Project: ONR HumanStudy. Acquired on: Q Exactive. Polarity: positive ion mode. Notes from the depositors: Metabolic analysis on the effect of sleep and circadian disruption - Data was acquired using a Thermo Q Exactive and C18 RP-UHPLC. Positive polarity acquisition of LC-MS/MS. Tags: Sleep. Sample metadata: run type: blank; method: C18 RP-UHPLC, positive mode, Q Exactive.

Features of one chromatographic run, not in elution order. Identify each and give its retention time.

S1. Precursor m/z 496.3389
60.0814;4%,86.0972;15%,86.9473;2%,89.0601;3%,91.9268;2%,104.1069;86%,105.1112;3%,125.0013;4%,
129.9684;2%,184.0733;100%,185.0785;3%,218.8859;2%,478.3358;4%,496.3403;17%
[M+H]+ of LPC 16:0, C24H50NO7P (rule-based lipid annotation). Branching and the place of the chain on the backbone are not determined. It comes off at 307 s.
Fragment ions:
  60.0814: C3H10N+
  86.0972: C5H12N+
  104.1069: C5H14NO+
  184.0733: C5H15NO4P+
  496.3403: C24H51NO7P+ precursor

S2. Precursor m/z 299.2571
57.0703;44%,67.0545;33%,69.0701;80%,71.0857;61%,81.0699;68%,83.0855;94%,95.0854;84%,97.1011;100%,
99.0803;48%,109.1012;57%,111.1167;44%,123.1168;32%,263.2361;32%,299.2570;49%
The ion is C18H35O3+. Estimated probability 1.00. It comes off at 322 s.
Fragment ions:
  57.0703: C4H9+
  67.0545: C5H7+
  69.0701: C5H9+
  71.0857: C5H11+
  81.0699: C6H9+
  83.0855: C6H11+
  95.0854: C7H11+
  97.1011: C7H13+
  99.0803: C6H11O+
  109.1012: C8H13+
  111.1167: C8H15+
  123.1168: C9H15+
  263.2361: C18H31O+ loss of 2 H2O
  299.2570: C18H35O3+ precursor

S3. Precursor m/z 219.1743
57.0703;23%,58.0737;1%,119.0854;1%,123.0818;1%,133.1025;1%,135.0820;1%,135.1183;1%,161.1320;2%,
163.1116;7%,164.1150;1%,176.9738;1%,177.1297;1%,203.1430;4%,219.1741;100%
Ion C15H23O+, likely [M+H]+ of C15H22O; structure open. Estimated probability 0.93. It comes off at 314 s.
Fragment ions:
  57.0703: C4H9+
  119.0854: C9H11+
  161.1320: C12H17+ loss of C3H6O
  163.1116: C11H15O+ loss of C4H8
  203.1430: C14H19O+ loss of CH4
  219.1741: C15H23O+ precursor
Candidates, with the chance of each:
  3,5-Di-tert-butylbenzaldehyde, CC(C)(C)c1cc(C=O)cc(C(C)(C)C)c1 as [M+H]+, p=35%
  3,5-Di-tert-butyl-4-hydroxybenzyl alcohol, CC(C)(C)c1cc(CO)cc(C(C)(C)C)c1O as [M+H-H2O]+, p=8%
  not listed, p=57%

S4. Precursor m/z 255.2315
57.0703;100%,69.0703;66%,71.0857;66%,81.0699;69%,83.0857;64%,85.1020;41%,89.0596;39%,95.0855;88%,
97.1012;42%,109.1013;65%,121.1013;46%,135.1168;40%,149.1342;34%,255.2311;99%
The ion is C16H31O2+. Class: Fatty Acyls. Estimated probability 1.00. It comes off at 319 s.
Fragment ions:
  57.0703: C4H9+
  69.0703: C5H9+
  71.0857: C5H11+
  81.0699: C6H9+
  83.0857: C6H11+
  85.1020: C6H13+
  95.0855: C7H11+
  97.1012: C7H13+
  109.1013: C8H13+
  121.1013: C9H13+
  135.1168: C10H15+
  255.2311: C16H31O2+ precursor

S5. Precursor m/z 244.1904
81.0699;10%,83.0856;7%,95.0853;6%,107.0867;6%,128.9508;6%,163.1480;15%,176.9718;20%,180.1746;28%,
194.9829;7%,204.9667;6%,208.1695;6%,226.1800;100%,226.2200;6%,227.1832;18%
The ion is C13H26NO3+. Estimated probability 1.00. It comes off at 217 s.
Fragment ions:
  81.0699: C6H9+
  83.0856: C6H11+
  95.0853: C7H11+
  107.0867: C8H11+
  163.1480: C12H19+ loss of CH7NO3
  180.1746: C12H22N+ loss of CH2O2 + H2O
  208.1695: C13H22NO+ loss of 2 H2O
  226.1800: C13H24NO2+ loss of H2O

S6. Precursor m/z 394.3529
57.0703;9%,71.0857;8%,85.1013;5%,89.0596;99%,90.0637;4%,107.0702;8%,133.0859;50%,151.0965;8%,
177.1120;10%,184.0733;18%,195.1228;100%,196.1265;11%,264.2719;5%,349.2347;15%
Ion C21H48NO5+, likely [M+NH4]+ of C21H44O5; structure open. Class: Organooxygen compounds. Estimated probability 0.97. It comes off at 332 s.
Fragment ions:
  57.0703: C4H9+
  71.0857: C5H11+
  85.1013: C6H13+
  107.0702: C4H11O3+
  151.0965: C6H15O4+
  195.1228: C8H19O5+
Candidates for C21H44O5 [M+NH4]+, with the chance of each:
  2-[2-[2-(2-tridecoxyethoxy)ethoxy]ethoxy]ethanol, CCCCCCCCCCCCCOCCOCCOCCOCCO, p=13%
  2-[2-[2-(2-tridecan-7-yloxyethoxy)ethoxy]ethoxy]ethanol, CCCCCCC(CCCCCC)OCCOCCOCCOCCO, p=6%
  CCCCCCCCCCCC(C)OCCOCCOCCOCCO (in silico), p=4%
  not listed, p=77%

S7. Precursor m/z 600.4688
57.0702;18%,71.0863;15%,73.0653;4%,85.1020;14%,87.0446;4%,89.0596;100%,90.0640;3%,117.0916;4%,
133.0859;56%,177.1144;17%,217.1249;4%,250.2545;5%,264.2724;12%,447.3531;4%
Polidocanol, C30H62O10, [M+NH4]+, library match (level 2). SMILES CCCCCCCCCCCCOCCOCCOCCOCCOCCOCCOCCOCCOCCO The spectrum does not place double bonds or branches. Compound class: Organic oxygen compounds / Organooxygen compounds. It comes off at 324 s.
Fragment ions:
  57.0702: C4H9+
  71.0863: C5H11+
  73.0653: C4H9O+
  85.1020: C6H13+
  89.0596: C4H9O2+
  117.0916: C6H13O2+
  133.0859: C6H13O3+
  177.1144: C11H15NO+•

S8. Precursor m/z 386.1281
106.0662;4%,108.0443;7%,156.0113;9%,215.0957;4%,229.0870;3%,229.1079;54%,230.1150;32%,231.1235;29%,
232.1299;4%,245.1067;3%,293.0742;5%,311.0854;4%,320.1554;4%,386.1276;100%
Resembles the [M+H]+ spectrum of Sulfapyrazole (Cc1cc(NS(=O)(=O)c2ccc(N)cc2)n(-c2ccccc2)n1, m/z 329.1067); the precursor differs by +C2H3NO. That gives C18H19N5O3S ([M+H]+). The formula is firmer than the structure. It comes off at 263 s.
Fragment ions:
  106.0662: C7H8N+
  108.0443: C6H6NO+
  156.0113: C6H6NO2S+
  215.0957: C8H15N4OS+
  229.1079: C12H13N4O+
  230.1150: C12H14N4O+•
  231.1235: C12H15N4O+
  293.0742: C17H13N2OS+ loss of CH7N3O2
  386.1276: C18H20N5O3S+ precursor

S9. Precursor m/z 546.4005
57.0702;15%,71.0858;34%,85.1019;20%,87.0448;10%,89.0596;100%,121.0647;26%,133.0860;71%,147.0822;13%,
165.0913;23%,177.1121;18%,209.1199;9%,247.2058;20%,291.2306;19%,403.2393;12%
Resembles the [M+NH4]+ spectrum of Nonoxynol-9 (CCCCCCCCCc1ccc(OCCOCCOCCOCCOCCOCCOCCOCCOCCO)cc1, m/z 634.4525); the precursor differs by -C4H8O2. Likely C29H52O8, observed as [M+NH4]+. The link is tentative. It comes off at 317 s.
Fragment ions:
  57.0702: C4H9+
  71.0858: C5H11+
  85.1019: C6H13+
  87.0448: C4H7O2+
  121.0647: C8H9O+
  165.0913: C10H13O2+
  247.2058: C17H27O+
  291.2306: C19H31O2+

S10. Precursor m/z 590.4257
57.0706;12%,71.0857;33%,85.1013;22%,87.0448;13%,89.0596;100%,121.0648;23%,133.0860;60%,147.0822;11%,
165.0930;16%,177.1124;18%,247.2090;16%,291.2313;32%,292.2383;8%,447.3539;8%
Ion C31H60NO9+, likely [M+NH4]+ of C31H56O9; structure open. Class: Phenol ethers. Estimated probability 0.97. It comes off at 316 s.
Fragment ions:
  57.0706: C4H9+
  71.0857: C5H11+
  85.1013: C6H13+
  87.0448: C4H7O2+
  121.0648: C8H9O+
  291.2313: C19H31O2+
Candidates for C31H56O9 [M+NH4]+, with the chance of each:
  CCCCCCCCCc1ccc(OCCOCCOCCOCCOCCOCCOCCOCCO)cc1, p=42%
  CCCCCCC(C)(C)c1ccc(OCCOCCOCCOCCOCCOCCOCCOCCO)cc1, p=7%
  CCC(C)CCC(CC)c1ccc(OCCOCCOCCOCCOCCOCCOCCOCCO)cc1, p=3%
  not listed, p=48%

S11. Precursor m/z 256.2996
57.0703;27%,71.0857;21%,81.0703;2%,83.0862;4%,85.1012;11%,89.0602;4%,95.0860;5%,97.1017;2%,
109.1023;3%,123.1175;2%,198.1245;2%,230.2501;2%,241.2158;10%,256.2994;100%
The ion is C17H38N+. Class: Organonitrogen compounds. Estimated probability 1.00. It comes off at 312 s.
Fragment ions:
  57.0703: C4H9+
  71.0857: C5H11+
  83.0862: C6H11+
  85.1012: C6H13+
  97.1017: C7H13+
  256.2994: C17H38N+ precursor

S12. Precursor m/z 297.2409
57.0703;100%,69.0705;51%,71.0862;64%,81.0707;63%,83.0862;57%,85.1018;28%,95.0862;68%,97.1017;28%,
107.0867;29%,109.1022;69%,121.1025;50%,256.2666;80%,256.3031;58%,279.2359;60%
The ion is C18H33O3+. Estimated probability 1.00. It comes off at 309 s.
Fragment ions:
  57.0703: C4H9+
  69.0705: C5H9+
  71.0862: C5H11+
  81.0707: C6H9+
  83.0862: C6H11+
  85.1018: C6H13+
  95.0862: C7H11+
  97.1017: C7H13+
  107.0867: C8H11+
  109.1022: C8H13+

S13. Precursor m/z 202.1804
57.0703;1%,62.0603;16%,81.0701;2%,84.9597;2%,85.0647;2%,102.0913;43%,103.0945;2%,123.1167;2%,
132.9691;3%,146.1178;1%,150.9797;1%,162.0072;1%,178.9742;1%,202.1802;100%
Neutral formula C11H23NO2 ([M+H]+); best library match 4-Hydroxy-1-(2-hydroxyethyl)-2,2,6,6-tetramethylpiperidine, SMILES CC1(C)CC(O)CC(C)(C)N1CCO. It comes off at 15 s.
Fragment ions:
  62.0603: C2H8NO+
  81.0701: C6H9+
  85.0647: C5H9O+
  102.0913: C5H12NO+
  123.1167: C9H15+ loss of C2H9NO2
  146.1178: C7H16NO2+ loss of C4H8
  202.1802: C11H24NO2+ precursor

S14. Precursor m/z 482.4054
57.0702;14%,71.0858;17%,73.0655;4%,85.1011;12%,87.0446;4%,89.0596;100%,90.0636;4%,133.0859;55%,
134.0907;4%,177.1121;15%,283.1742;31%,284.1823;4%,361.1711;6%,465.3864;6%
Ion C25H56NO7+, likely [M+NH4]+ of C25H52O7; structure open. Class: Organooxygen compounds. Estimated probability 0.97. It comes off at 332 s.
Fragment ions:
  57.0702: C4H9+
  71.0858: C5H11+
  73.0655: C4H9O+
  85.1011: C6H13+
  87.0446: C4H7O2+
  283.1742: C12H27O7+
Candidates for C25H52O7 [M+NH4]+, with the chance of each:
  CCCCCCCCCCCCCOCCOCCOCCOCCOCCOCCO, p=48%
  not listed, p=52%

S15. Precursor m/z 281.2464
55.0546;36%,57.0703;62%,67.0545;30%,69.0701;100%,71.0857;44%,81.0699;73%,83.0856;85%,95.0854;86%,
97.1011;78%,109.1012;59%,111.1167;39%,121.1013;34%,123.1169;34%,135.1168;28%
The ion is C18H33O2+. Class: Fatty Acyls. Estimated probability 1.00. It comes off at 326 s.
Fragment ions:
  55.0546: C4H7+
  57.0703: C4H9+
  67.0545: C5H7+
  69.0701: C5H9+
  71.0857: C5H11+
  81.0699: C6H9+
  83.0856: C6H11+
  95.0854: C7H11+
  97.1011: C7H13+
  109.1012: C8H13+
  111.1167: C8H15+
  121.1013: C9H13+
  123.1169: C9H15+
  135.1168: C10H15+

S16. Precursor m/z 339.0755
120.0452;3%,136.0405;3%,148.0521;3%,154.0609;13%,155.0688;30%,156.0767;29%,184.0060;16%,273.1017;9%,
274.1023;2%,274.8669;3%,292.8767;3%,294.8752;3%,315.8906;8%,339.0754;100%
Ion C13H15N4O5S+, likely [M+H]+ of C13H14N4O5S; structure open. Class: Benzene and substituted derivatives. Estimated probability 0.97. It comes off at 174 s.
Fragment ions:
  120.0452: C7H6NO+
  136.0405: C7H6NO2+
  154.0609: C6H8N3O2+
  155.0688: C6H9N3O2+•
  156.0767: C6H10N3O2+
  184.0060: C7H6NO3S+
  339.0754: C13H15N4O5S+ precursor
Candidates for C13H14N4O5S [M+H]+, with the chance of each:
  COc1cc(NS(=O)(=O)c2ccc(NC=O)cc2)nc(OC)n1, p=49%
  COc1cc(OC)nc(NS(=O)(=O)c2ccc(NC=O)cc2)n1 (in silico), p=6%
  not listed, p=45%

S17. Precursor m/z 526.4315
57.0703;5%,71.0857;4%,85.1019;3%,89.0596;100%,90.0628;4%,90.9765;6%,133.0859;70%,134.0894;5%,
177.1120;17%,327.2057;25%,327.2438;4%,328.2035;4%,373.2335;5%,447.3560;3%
Ion C27H60NO8+, likely [M+NH4]+ of C27H56O8; structure open. Class: Organooxygen compounds. Estimated probability 0.97. It comes off at 331 s.
Fragment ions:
  57.0703: C4H9+
  71.0857: C5H11+
Candidates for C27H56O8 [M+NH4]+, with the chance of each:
  CCCCCCCCCCCCCOCCOCCOCCOCCOCCOCCOCCO, p=19%
  CCCCCCCCCCCC(C)OCCOCCOCCOCCOCCOCCOCCO (in silico), p=10%
  not listed, p=71%

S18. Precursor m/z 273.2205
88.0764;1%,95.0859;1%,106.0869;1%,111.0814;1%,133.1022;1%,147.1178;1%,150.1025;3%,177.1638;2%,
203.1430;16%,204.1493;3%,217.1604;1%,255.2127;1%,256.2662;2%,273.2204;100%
Ion C19H29O+, likely [M+H]+ of C19H28O; structure open. Estimated probability 0.88. It comes off at 333 s.
Fragment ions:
  95.0859: C7H11+
  111.0814: C7H11O+
  133.1022: C10H13+
  177.1638: C13H21+ loss of C6H8O
  203.1430: C14H19O+ loss of C5H10
  255.2127: C19H27+ loss of H2O
  273.2204: C19H29O+ precursor

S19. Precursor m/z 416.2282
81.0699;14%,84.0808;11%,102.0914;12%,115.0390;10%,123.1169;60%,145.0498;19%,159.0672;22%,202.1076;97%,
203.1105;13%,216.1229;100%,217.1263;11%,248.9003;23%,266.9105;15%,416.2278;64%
Ion C20H34NO8+, likely [M+H]+ of C20H33NO8; structure open. Estimated probability 0.93. It comes off at 120 s.
Fragment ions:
  81.0699: C6H9+
  84.0808: C5H10N+
  102.0914: C5H12NO+
  115.0390: C5H7O3+
  123.1169: C9H15+
  145.0498: C6H9O4+
  159.0672: C10H9NO+•
  202.1076: C9H16NO4+
  216.1229: C10H18NO4+
  416.2278: C20H34NO8+ precursor

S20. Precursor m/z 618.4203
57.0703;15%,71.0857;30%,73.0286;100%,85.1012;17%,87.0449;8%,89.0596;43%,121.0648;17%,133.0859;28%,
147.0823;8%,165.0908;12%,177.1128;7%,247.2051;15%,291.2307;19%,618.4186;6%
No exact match. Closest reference: Nonoxynol-9, CCCCCCCCCc1ccc(OCCOCCOCCOCCOCCOCCOCCOCCOCCO)cc1 ([M+NH4]+ 634.4525), shifted by -16.0313 (-CH4). Ion C32H60NO10+, neutral C32H56O10. Treat the relationship as a lead only. It comes off at 329 s.
Fragment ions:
  57.0703: C4H9+
  71.0857: C5H11+
  73.0286: C3H5O2+
  85.1012: C6H13+
  87.0449: C4H7O2+
  89.0596: C4H9O2+
  121.0648: C8H9O+
  133.0859: C6H13O3+
  165.0908: C10H13O2+
  177.1128: C8H17O4+
  247.2051: C17H27O+
  291.2307: C19H31O2+
  618.4186: C32H60NO10+ precursor

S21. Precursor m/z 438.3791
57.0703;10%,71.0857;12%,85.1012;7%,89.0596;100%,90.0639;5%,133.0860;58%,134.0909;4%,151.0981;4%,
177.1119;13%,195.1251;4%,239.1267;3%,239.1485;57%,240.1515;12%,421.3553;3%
Ion C23H52NO6+, likely [M+NH4]+ of C23H48O6; structure open. Class: Organooxygen compounds. Estimated probability 0.94. It comes off at 332 s.
Fragment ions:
  57.0703: C4H9+
  71.0857: C5H11+
  85.1012: C6H13+
  239.1485: C10H23O6+
Candidates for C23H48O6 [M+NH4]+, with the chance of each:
  2-[2-[2-[2-(2-tridecoxyethoxy)ethoxy]ethoxy]ethoxy]ethanol, CCCCCCCCCCCCCOCCOCCOCCOCCOCCO, p=22%
  CCCCCCCCCCCC(C)OCCOCCOCCOCCOCCO (in silico), p=5%
  not listed, p=73%

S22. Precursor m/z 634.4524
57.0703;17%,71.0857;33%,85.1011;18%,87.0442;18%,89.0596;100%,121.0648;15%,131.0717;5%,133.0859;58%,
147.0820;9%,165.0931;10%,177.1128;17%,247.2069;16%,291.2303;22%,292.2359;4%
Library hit: Nonoxynol-9; C33H60O10; [M+NH4]+; CCCCCCCCCc1ccc(OCCOCCOCCOCCOCCOCCOCCOCCOCCO)cc1. (Phenol ethers). It comes off at 318 s.
Fragment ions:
  57.0703: C4H9+
  71.0857: C5H11+
  85.1011: C6H13+
  87.0442: C4H7O2+
  89.0596: C4H9O2+
  121.0648: C8H9O+
  133.0859: C6H13O3+
  177.1128: C8H17O4+
  247.2069: C17H27O+
  291.2303: C19H31O2+

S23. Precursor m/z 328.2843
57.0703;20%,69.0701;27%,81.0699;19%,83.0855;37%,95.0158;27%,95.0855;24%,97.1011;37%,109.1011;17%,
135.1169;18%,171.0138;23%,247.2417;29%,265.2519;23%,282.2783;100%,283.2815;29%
The ion is C19H38NO3+. Estimated probability 1.00. It comes off at 324 s.
Fragment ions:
  57.0703: C4H9+
  69.0701: C5H9+
  81.0699: C6H9+
  83.0855: C6H11+
  95.0855: C7H11+
  97.1011: C7H13+
  109.1011: C8H13+
  135.1169: C10H15+
  247.2417: C18H31+ loss of CH7NO3
  265.2519: C18H33O+ loss of CH5NO2
  282.2783: C18H36NO+ loss of CH2O2

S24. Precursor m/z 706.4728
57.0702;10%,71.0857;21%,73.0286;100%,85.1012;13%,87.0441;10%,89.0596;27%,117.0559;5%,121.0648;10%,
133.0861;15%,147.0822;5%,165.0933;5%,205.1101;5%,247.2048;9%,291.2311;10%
Ion C36H68NO12+, likely [M+NH4]+ of C36H64O12; structure open. Estimated probability 0.92. It comes off at 328 s.
Fragment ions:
  57.0702: C4H9+
  71.0857: C5H11+
  73.0286: C3H5O2+
  85.1012: C6H13+
  87.0441: C4H7O2+
  89.0596: C4H9O2+
  117.0559: C5H9O3+
  121.0648: C8H9O+
  133.0861: C6H13O3+
  247.2048: C17H27O+
  291.2311: C19H31O2+
Candidates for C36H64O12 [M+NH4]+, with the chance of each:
  CCCCCCCCCc1ccc(OCCOCCOCCOCCOCCOCCOCCOCCOCCOCCOC=O)cc1 (in silico), p=15%
  CCCCCCCCCc1ccc(OCCOCCOCCOCCOCCOCCOCCOCCOCCOCC(=O)OC)cc1, p=8%
  CCCCCCCCCc1ccc(OCCOCCOCCOCCOCCOCCOCCOCCOCCOCCC(=O)O)cc1, p=7%
  not listed, p=70%

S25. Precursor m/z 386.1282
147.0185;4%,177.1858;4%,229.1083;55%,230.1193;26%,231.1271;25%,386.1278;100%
Ion C18H20N5O3S+, likely [M+H]+ of C18H19N5O3S; structure open. Class: Benzene and substituted derivatives. Estimated probability 0.97. It comes off at 230 s.
Fragment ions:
  229.1083: C12H13N4O+
  231.1271: C14H17NO2+•
  386.1278: C18H20N5O3S+ precursor
Candidates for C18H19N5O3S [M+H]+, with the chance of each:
  Nc1ccc(S(=O)(=O)Nc2nc3ccccc3nc2N2CCOCC2)cc1, p=11%
  not listed, p=89%

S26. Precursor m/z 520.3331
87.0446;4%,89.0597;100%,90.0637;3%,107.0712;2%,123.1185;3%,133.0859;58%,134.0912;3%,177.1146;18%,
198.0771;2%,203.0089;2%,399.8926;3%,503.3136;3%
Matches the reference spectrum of undecaethylene glycol. Formula C22H46O12, ion [M+NH4]+, structure OCCOCCOCCOCCOCCOCCOCCOCCOCCOCCOCCO. (Organooxygen compounds). It comes off at 139 s.
Fragment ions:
  87.0446: C4H7O2+
  89.0597: C4H9O2+
  133.0859: C6H13O3+
  177.1146: C11H15NO+•

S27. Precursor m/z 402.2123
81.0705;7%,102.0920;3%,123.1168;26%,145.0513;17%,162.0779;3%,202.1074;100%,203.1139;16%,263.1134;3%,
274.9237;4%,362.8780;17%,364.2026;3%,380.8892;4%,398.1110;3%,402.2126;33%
Ion C19H32NO8+, likely [M+H]+ of C19H31NO8; structure open. Class: Carboxylic acids and derivatives. Estimated probability 0.96. It comes off at 90 s.
Fragment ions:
  81.0705: C6H9+
  123.1168: C9H15+
  145.0513: C9H7NO+•
  202.1074: C9H16NO4+
  402.2126: C19H32NO8+ precursor
Candidates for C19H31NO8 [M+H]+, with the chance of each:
  CC1(C)CC(OC(=O)CCC(=O)O)CC(C)(C)N1CCOC(=O)CCC(=O)O (in silico), p=22%
  not listed, p=78%

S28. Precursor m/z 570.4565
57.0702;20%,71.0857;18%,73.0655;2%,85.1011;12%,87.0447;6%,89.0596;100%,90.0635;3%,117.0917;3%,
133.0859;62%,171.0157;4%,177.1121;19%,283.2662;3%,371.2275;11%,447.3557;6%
Ion C29H64NO9+, likely [M+NH4]+ of C29H60O9; structure open. Class: Organooxygen compounds. Estimated probability 0.92. It comes off at 331 s.
Fragment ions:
  57.0702: C4H9+
  71.0857: C5H11+
  85.1011: C6H13+
  87.0447: C4H7O2+
  89.0596: C4H9O2+
  133.0859: C6H13O3+
  177.1121: C8H17O4+
  371.2275: C16H35O9+
Candidates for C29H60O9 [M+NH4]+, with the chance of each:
  CCCCCCCCCCCC(C)OCCOCCOCCOCCOCCOCCOCCOCCO, p=26%
  CCCCCCCCCCCCCOCCOCCOCCOCCOCCOCCOCCOCCO, p=14%
  CCCCCCCCCCC(CC)OCCOCCOCCOCCOCCOCCOCCOCCO (in silico), p=4%
  CCCCCCC(CCCCCC)OCCOCCOCCOCCOCCOCCOCCOCCO (in silico), p=3%
  not listed, p=53%

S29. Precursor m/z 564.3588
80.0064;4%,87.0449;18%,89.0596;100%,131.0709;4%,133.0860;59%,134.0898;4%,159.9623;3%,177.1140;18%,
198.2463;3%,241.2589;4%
[M+NH4]+ of C24H50O13. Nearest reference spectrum dodecaethylene glycol, OCCOCCOCCOCCOCCOCCOCCOCCOCCOCCOCCOCCO; the fit is partial, so an isomer is as likely. (Organic oxygen compounds > Organooxygen compounds). It comes off at 145 s.
Fragment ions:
  87.0449: C4H7O2+
  89.0596: C4H9O2+
  131.0709: C6H11O3+
  133.0860: C6H13O3+
  177.1140: C11H15NO+•

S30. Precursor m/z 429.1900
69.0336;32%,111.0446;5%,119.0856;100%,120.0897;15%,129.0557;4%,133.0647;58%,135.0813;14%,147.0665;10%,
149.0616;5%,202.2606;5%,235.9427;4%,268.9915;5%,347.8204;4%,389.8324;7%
The ion is C24H29O7+. Estimated probability 0.94. It comes off at 257 s.
Fragment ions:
  69.0336: C4H5O+
  111.0446: C6H7O2+
  119.0856: C9H11+
  129.0557: C6H9O3+
  133.0647: C9H9O+
  135.0813: C9H11O+
